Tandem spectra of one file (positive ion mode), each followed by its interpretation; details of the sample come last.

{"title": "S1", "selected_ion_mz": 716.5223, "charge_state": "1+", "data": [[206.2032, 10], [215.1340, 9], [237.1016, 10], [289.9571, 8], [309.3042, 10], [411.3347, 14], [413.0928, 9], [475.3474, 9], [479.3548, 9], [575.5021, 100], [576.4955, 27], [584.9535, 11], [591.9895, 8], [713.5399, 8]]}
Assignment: PE 34:2, C39H74NO8P, [M+H]+; phosphatidylethanolamine by its class-specific fragments. Eluted at 7.1 min.
Peak formulas, by exact mass: 575.5021 C37H67O4+

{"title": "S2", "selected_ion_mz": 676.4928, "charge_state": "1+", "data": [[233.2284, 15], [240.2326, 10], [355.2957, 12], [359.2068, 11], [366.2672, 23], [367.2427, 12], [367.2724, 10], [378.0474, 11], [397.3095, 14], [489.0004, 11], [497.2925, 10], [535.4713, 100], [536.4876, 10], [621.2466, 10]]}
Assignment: Fragments are those of a phosphatidylethanolamine. Mass fits PE 31:1, C36H70NO8P, as [M+H]+. Eluted at 7.1 min.
Peak formulas, by exact mass: 240.2326 C15H30NO+ | 367.2427 C28H31+ | 535.4713 C34H63O4+

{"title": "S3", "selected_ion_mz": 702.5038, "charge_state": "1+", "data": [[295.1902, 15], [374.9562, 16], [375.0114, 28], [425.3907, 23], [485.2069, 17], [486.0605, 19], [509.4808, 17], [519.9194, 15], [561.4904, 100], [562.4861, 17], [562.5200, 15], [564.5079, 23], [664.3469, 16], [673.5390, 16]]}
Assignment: PE 33:2, C38H72NO8P, [M+H]+; phosphatidylethanolamine by its class-specific fragments. Eluted at 7.1 min.
Peak formulas, by exact mass: 295.1902 C17H27O4+ | 562.5200 C36H68NO3+

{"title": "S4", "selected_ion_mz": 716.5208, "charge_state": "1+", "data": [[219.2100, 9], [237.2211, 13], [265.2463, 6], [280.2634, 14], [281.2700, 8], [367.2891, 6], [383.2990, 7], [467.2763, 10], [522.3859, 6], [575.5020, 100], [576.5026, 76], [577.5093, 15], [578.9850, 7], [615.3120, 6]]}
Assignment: Lipid: PE 34:2 (C39H74NO8P, [M+H]+). Eluted at 7.5 min.
Peak formulas, by exact mass: 219.2100 C16H27+ | 237.2211 C16H29O+ | 280.2634 C18H34NO+ | 467.2763 C22H44O8P+ | 575.5020 C37H67O4+

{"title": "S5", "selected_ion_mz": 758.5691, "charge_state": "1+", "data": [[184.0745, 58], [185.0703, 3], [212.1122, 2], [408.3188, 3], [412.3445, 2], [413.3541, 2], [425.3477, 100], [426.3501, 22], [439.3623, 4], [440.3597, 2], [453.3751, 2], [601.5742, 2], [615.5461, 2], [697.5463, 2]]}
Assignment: phosphatidylcholine; PC 34:2; C42H80NO8P; [M+H]+. Sum composition; the individual chains are not resolved. Eluted at 8.1 min.

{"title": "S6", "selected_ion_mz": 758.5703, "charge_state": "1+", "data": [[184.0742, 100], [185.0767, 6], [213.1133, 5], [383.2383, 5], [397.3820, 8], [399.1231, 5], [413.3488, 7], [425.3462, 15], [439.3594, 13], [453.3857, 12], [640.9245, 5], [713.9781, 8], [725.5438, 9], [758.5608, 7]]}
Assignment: phosphatidylcholine; PC 34:2; C42H80NO8P; [M+H]+. Sum composition; the individual chains are not resolved. Eluted at 9.2 min.
Peak formulas, by exact mass: 383.2383 C28H31O+ | 397.3820 C29H49+ | 758.5608 precursor

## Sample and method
MS platform: maXis
Study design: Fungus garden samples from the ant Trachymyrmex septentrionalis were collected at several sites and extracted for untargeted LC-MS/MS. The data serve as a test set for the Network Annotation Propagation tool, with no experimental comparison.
Method: C18 reversed phase, ESI, maXis Q-TOF
Run type: blank
Dataset: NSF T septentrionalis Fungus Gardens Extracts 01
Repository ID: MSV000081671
